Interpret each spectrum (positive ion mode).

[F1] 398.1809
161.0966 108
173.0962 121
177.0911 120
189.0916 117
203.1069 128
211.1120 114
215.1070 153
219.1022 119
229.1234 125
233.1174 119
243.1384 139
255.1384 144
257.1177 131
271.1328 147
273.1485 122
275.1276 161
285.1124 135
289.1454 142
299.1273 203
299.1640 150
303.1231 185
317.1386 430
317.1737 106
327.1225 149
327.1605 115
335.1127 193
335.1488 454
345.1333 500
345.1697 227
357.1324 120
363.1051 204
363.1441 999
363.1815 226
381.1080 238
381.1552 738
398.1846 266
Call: C19H28NO8+; most likely C19H24O8 as [M+NH4]+. No structure assigned. tR 4.5 min.
Annotated peaks: m/z 161.0966 C11H13O+; m/z 173.0962 C12H13O+; m/z 177.0911 C11H13O2+; m/z 189.0916 C12H13O2+; m/z 203.1069 C13H15O2+; m/z 211.1120 C15H15O+; m/z 215.1070 C14H15O2+; m/z 219.1022 C13H15O3+; m/z 229.1234 C15H17O2+; m/z 233.1174 C14H17O3+; m/z 243.1384 C16H19O2+; m/z 255.1384 C17H19O2+; m/z 257.1177 C16H17O3+; m/z 271.1328 C17H19O3+; m/z 273.1485 C17H21O3+; m/z 275.1276 C16H19O4+; m/z 285.1124 C17H17O4+; m/z 299.1273 C18H19O4+; m/z 303.1231 C17H19O5+; m/z 317.1386 C18H21O5+; m/z 327.1225 C19H19O5+; m/z 335.1127 C17H19O7+; m/z 335.1488 C18H23O6+; m/z 345.1333 C19H21O6+; m/z 363.1441 C19H23O7+; m/z 381.1552 C19H25O8+; m/z 398.1846 C19H28NO8+ (precursor)

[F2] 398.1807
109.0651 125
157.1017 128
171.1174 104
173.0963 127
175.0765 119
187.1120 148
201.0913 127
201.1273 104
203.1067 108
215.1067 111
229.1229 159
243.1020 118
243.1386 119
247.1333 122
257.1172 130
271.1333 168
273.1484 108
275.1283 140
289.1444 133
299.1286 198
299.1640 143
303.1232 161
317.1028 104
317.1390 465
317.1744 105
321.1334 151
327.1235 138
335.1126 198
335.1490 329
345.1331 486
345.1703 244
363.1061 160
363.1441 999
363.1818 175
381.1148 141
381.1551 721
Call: C19H28NO8+; most likely C19H24O8 as [M+NH4]+. No structure assigned. tR 4.6 min.
Annotated peaks: m/z 109.0651 C7H9O+; m/z 157.1017 C12H13+; m/z 171.1174 C13H15+; m/z 173.0963 C12H13O+; m/z 175.0765 C11H11O2+; m/z 187.1120 C13H15O+; m/z 201.0913 C13H13O2+; m/z 201.1273 C14H17O+; m/z 203.1067 C13H15O2+; m/z 215.1067 C14H15O2+; m/z 229.1229 C15H17O2+; m/z 243.1386 C16H19O2+; m/z 247.1333 C15H19O3+; m/z 257.1172 C16H17O3+; m/z 271.1333 C17H19O3+; m/z 273.1484 C17H21O3+; m/z 275.1283 C16H19O4+; m/z 289.1444 C17H21O4+; m/z 299.1286 C18H19O4+; m/z 303.1232 C17H19O5+; m/z 317.1028 C17H17O6+; m/z 317.1390 C18H21O5+; m/z 321.1334 C17H21O6+; m/z 327.1235 C19H19O5+; m/z 335.1126 C17H19O7+; m/z 335.1490 C18H23O6+; m/z 345.1331 C19H21O6+; m/z 363.1441 C19H23O7+; m/z 381.1551 C19H25O8+

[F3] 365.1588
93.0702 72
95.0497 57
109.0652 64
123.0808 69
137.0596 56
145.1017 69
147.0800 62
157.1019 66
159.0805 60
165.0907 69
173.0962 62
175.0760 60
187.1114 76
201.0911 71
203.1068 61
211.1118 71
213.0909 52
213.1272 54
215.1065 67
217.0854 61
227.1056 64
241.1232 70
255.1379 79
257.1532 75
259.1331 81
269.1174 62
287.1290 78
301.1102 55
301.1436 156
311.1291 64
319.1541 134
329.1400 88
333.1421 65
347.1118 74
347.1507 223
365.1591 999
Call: C19H25O7+; most likely C19H24O7 as [M+H]+. No structure assigned. tR 4.4 min.
Annotated peaks: m/z 93.0702 C7H9+; m/z 95.0497 C6H7O+; m/z 109.0652 C7H9O+; m/z 123.0808 C8H11O+; m/z 137.0596 C8H9O2+; m/z 147.0800 C10H11O+; m/z 157.1019 C12H13+; m/z 159.0805 C11H11O+; m/z 165.0907 C10H13O2+; m/z 173.0962 C12H13O+; m/z 175.0760 C11H11O2+; m/z 187.1114 C13H15O+; m/z 201.0911 C13H13O2+; m/z 203.1068 C13H15O2+; m/z 211.1118 C15H15O+; m/z 213.0909 C14H13O2+; m/z 213.1272 C15H17O+; m/z 215.1065 C14H15O2+; m/z 217.0854 C13H13O3+; m/z 241.1232 C16H17O2+; m/z 255.1379 C17H19O2+; m/z 257.1532 C17H21O2+; m/z 259.1331 C16H19O3+; m/z 269.1174 C17H17O3+; m/z 287.1290 C17H19O4+; m/z 301.1436 C18H21O4+; m/z 311.1291 C19H19O4+; m/z 319.1541 C18H23O5+; m/z 329.1400 C19H21O5+; m/z 347.1507 C19H23O6+; m/z 365.1591 C19H25O7+ (precursor)

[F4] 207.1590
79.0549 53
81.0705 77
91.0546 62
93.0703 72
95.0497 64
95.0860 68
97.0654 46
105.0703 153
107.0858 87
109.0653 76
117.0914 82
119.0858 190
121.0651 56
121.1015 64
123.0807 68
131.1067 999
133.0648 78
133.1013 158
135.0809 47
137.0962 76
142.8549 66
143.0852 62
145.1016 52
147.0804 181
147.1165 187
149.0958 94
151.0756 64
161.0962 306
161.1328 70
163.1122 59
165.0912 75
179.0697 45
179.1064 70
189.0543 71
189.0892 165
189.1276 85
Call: C10H23O4+; most likely C10H22O4 as [M+H]+. No structure assigned. Likely class: Organooxygen compounds. tR 4.6 min.
Annotated peaks: m/z 79.0549 C6H7+; m/z 81.0705 C6H9+; m/z 91.0546 C7H7+; m/z 93.0703 C7H9+; m/z 95.0497 C6H7O+; m/z 95.0860 C7H11+; m/z 97.0654 C6H9O+; m/z 105.0703 C8H9+; m/z 107.0858 C8H11+; m/z 109.0653 C7H9O+; m/z 117.0914 C6H13O2+; m/z 119.0858 C9H11+; m/z 123.0807 C8H11O+; m/z 131.1067 C7H15O2+; m/z 137.0962 C9H13O+

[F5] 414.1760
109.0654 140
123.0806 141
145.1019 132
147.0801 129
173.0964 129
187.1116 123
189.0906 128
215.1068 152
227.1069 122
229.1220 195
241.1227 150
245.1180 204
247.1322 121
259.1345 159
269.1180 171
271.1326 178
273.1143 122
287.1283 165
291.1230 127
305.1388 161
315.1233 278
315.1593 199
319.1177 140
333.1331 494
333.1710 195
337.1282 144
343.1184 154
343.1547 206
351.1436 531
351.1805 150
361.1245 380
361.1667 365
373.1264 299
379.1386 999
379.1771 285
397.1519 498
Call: C19H28NO9+; most likely C19H24O9 as [M+NH4]+. No structure assigned. tR 4.3 min.
Annotated peaks: m/z 109.0654 C7H9O+; m/z 123.0806 C8H11O+; m/z 147.0801 C10H11O+; m/z 173.0964 C12H13O+; m/z 187.1116 C13H15O+; m/z 189.0906 C12H13O2+; m/z 215.1068 C14H15O2+; m/z 227.1069 C15H15O2+; m/z 229.1220 C15H17O2+; m/z 241.1227 C16H17O2+; m/z 245.1180 C15H17O3+; m/z 269.1180 C17H17O3+; m/z 271.1326 C17H19O3+; m/z 287.1283 C17H19O4+; m/z 291.1230 C16H19O5+; m/z 305.1388 C17H21O5+; m/z 315.1233 C18H19O5+; m/z 319.1177 C17H19O6+; m/z 333.1331 C18H21O6+; m/z 337.1282 C17H21O7+; m/z 343.1184 C19H19O6+; m/z 351.1436 C18H23O7+; m/z 379.1386 C19H23O8+

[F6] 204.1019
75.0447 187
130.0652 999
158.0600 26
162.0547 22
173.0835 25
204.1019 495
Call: The ion is C12H14NO2+. tR 4.4 min.
Annotated peaks: m/z 75.0447 C3H7O2+; m/z 130.0652 C9H8N+; m/z 204.1019 C12H14NO2+ (precursor)

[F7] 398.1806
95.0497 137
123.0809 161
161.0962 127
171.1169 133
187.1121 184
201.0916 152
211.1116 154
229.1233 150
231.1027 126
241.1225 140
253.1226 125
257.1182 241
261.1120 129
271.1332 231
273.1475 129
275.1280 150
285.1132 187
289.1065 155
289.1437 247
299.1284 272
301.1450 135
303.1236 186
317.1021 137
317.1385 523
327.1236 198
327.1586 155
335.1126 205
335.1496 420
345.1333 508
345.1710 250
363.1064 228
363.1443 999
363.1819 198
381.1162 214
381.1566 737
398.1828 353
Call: C19H28NO8+; most likely C19H24O8 as [M+NH4]+. No structure assigned. tR 4.4 min.
Annotated peaks: m/z 95.0497 C6H7O+; m/z 123.0809 C8H11O+; m/z 161.0962 C11H13O+; m/z 171.1169 C13H15+; m/z 187.1121 C13H15O+; m/z 201.0916 C13H13O2+; m/z 211.1116 C15H15O+; m/z 229.1233 C15H17O2+; m/z 231.1027 C14H15O3+; m/z 241.1225 C16H17O2+; m/z 253.1226 C17H17O2+; m/z 257.1182 C16H17O3+; m/z 261.1120 C15H17O4+; m/z 271.1332 C17H19O3+; m/z 275.1280 C16H19O4+; m/z 285.1132 C17H17O4+; m/z 289.1065 C16H17O5+; m/z 289.1437 C17H21O4+; m/z 299.1284 C18H19O4+; m/z 301.1450 C18H21O4+; m/z 303.1236 C17H19O5+; m/z 317.1021 C17H17O6+; m/z 317.1385 C18H21O5+; m/z 327.1236 C19H19O5+; m/z 335.1126 C17H19O7+; m/z 335.1496 C18H23O6+; m/z 345.1333 C19H21O6+; m/z 363.1443 C19H23O7+; m/z 398.1828 C19H28NO8+ (precursor)

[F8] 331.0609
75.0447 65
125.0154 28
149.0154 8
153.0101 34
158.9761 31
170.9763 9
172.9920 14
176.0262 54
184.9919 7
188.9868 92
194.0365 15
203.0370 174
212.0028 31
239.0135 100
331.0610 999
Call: C14H17Cl2N2O3+; most likely C14H16Cl2N2O3 as [M+H]+. No structure assigned. Likely class: Benzene and substituted derivatives. tR 4.7 min.
Annotated peaks: m/z 75.0447 C3H7O2+; m/z 125.0154 C7H6Cl+; m/z 149.0154 C9H6Cl+; m/z 153.0101 C8H6ClO+; m/z 158.9761 C7H5Cl2+; m/z 170.9763 C8H5Cl2+; m/z 172.9920 C8H7Cl2+; m/z 176.0262 C10H7ClN+; m/z 184.9919 C9H7Cl2+; m/z 188.9868 C8H7Cl2O+; m/z 194.0365 C10H9ClNO+; m/z 203.0370 C11H8ClN2+; m/z 212.0028 C10H8Cl2N+; m/z 239.0135 C11H9Cl2N2+; m/z 331.0610 C14H17Cl2N2O3+ (precursor)
Ranked candidates for C14H16Cl2N2O3 [M+H]+: OCC(O)COC(Cn1ccnc1)c1ccc(Cl)cc1Cl 51%; none of these 49%

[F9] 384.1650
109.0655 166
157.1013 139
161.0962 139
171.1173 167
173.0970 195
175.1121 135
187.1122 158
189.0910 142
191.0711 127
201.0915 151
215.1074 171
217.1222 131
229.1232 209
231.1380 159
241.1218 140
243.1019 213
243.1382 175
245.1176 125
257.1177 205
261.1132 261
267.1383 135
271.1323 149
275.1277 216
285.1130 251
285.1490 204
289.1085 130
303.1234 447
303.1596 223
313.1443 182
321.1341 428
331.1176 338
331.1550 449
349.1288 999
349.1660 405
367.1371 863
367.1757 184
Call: C18H26NO8+; most likely C18H22O8 as [M+NH4]+. No structure assigned. tR 4.3 min.
Annotated peaks: m/z 109.0655 C7H9O+; m/z 157.1013 C12H13+; m/z 161.0962 C11H13O+; m/z 171.1173 C13H15+; m/z 173.0970 C12H13O+; m/z 175.1121 C12H15O+; m/z 187.1122 C13H15O+; m/z 189.0910 C12H13O2+; m/z 191.0711 C11H11O3+; m/z 201.0915 C13H13O2+; m/z 215.1074 C14H15O2+; m/z 217.1222 C14H17O2+; m/z 229.1232 C15H17O2+; m/z 231.1380 C15H19O2+; m/z 241.1218 C16H17O2+; m/z 243.1019 C15H15O3+; m/z 243.1382 C16H19O2+; m/z 245.1176 C15H17O3+; m/z 257.1177 C16H17O3+; m/z 261.1132 C15H17O4+; m/z 271.1323 C17H19O3+; m/z 275.1277 C16H19O4+; m/z 285.1130 C17H17O4+; m/z 289.1085 C16H17O5+; m/z 303.1234 C17H19O5+; m/z 321.1341 C17H21O6+; m/z 331.1176 C18H19O6+; m/z 349.1288 C18H21O7+

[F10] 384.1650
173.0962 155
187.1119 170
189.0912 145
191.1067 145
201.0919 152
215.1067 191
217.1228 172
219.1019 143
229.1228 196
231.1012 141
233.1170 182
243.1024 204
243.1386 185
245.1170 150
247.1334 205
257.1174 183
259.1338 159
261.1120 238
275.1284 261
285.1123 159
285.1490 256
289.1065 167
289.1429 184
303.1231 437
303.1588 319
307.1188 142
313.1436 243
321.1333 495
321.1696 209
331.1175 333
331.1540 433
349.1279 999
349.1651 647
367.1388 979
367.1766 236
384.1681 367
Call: C18H26NO8+; most likely C18H22O8 as [M+NH4]+. No structure assigned. tR 4.6 min.
Annotated peaks: m/z 173.0962 C12H13O+; m/z 187.1119 C13H15O+; m/z 189.0912 C12H13O2+; m/z 191.1067 C12H15O2+; m/z 201.0919 C13H13O2+; m/z 215.1067 C14H15O2+; m/z 217.1228 C14H17O2+; m/z 219.1019 C13H15O3+; m/z 229.1228 C15H17O2+; m/z 231.1012 C14H15O3+; m/z 233.1170 C14H17O3+; m/z 243.1024 C15H15O3+; m/z 243.1386 C16H19O2+; m/z 245.1170 C15H17O3+; m/z 247.1334 C15H19O3+; m/z 257.1174 C16H17O3+; m/z 259.1338 C16H19O3+; m/z 261.1120 C15H17O4+; m/z 275.1284 C16H19O4+; m/z 285.1123 C17H17O4+; m/z 289.1065 C16H17O5+; m/z 289.1429 C17H21O4+; m/z 303.1231 C17H19O5+; m/z 307.1188 C16H19O6+; m/z 321.1333 C17H21O6+; m/z 331.1175 C18H19O6+; m/z 349.1279 C18H21O7+; m/z 367.1388 C18H23O8+; m/z 384.1681 C18H26NO8+ (precursor)

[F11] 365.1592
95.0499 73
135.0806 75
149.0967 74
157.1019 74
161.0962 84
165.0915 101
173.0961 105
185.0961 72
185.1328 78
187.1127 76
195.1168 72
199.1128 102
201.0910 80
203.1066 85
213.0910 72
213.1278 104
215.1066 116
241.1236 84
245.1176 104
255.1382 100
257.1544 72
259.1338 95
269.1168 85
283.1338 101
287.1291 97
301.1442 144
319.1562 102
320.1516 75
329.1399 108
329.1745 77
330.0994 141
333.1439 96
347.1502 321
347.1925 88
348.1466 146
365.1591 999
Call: C19H25O7+; most likely C19H24O7 as [M+H]+. No structure assigned. tR 4.6 min.
Annotated peaks: m/z 95.0499 C6H7O+; m/z 149.0967 C10H13O+; m/z 157.1019 C12H13+; m/z 161.0962 C11H13O+; m/z 165.0915 C10H13O2+; m/z 173.0961 C12H13O+; m/z 185.0961 C13H13O+; m/z 185.1328 C14H17+; m/z 187.1127 C13H15O+; m/z 195.1168 C15H15+; m/z 199.1128 C14H15O+; m/z 201.0910 C13H13O2+; m/z 203.1066 C13H15O2+; m/z 213.0910 C14H13O2+; m/z 213.1278 C15H17O+; m/z 215.1066 C14H15O2+; m/z 241.1236 C16H17O2+; m/z 245.1176 C15H17O3+; m/z 255.1382 C17H19O2+; m/z 257.1544 C17H21O2+; m/z 259.1338 C16H19O3+; m/z 269.1168 C17H17O3+; m/z 283.1338 C18H19O3+; m/z 287.1291 C17H19O4+; m/z 301.1442 C18H21O4+; m/z 329.1399 C19H21O5+; m/z 347.1502 C19H23O6+; m/z 365.1591 C19H25O7+ (precursor)

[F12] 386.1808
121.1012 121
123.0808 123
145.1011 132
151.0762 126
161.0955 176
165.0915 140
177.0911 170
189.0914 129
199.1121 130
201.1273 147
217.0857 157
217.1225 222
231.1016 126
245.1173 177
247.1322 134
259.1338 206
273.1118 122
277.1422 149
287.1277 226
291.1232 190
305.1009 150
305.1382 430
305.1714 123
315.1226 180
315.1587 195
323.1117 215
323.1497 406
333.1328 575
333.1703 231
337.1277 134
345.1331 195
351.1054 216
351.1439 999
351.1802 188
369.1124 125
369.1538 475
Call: C18H28NO8+; most likely C18H24O8 as [M+NH4]+. No structure assigned. tR 4.6 min.
Annotated peaks: m/z 123.0808 C8H11O+; m/z 151.0762 C9H11O2+; m/z 161.0955 C11H13O+; m/z 165.0915 C10H13O2+; m/z 177.0911 C11H13O2+; m/z 189.0914 C12H13O2+; m/z 199.1121 C14H15O+; m/z 201.1273 C14H17O+; m/z 217.1225 C14H17O2+; m/z 245.1173 C15H17O3+; m/z 259.1338 C16H19O3+; m/z 273.1118 C16H17O4+; m/z 287.1277 C17H19O4+; m/z 291.1232 C16H19O5+; m/z 305.1382 C17H21O5+; m/z 315.1226 C18H19O5+; m/z 323.1497 C17H23O6+; m/z 333.1328 C18H21O6+; m/z 337.1277 C17H21O7+; m/z 351.1439 C18H23O7+; m/z 369.1538 C18H25O8+

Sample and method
Source given for the study: environmental samples
MS platform: Q Exactive
Preparation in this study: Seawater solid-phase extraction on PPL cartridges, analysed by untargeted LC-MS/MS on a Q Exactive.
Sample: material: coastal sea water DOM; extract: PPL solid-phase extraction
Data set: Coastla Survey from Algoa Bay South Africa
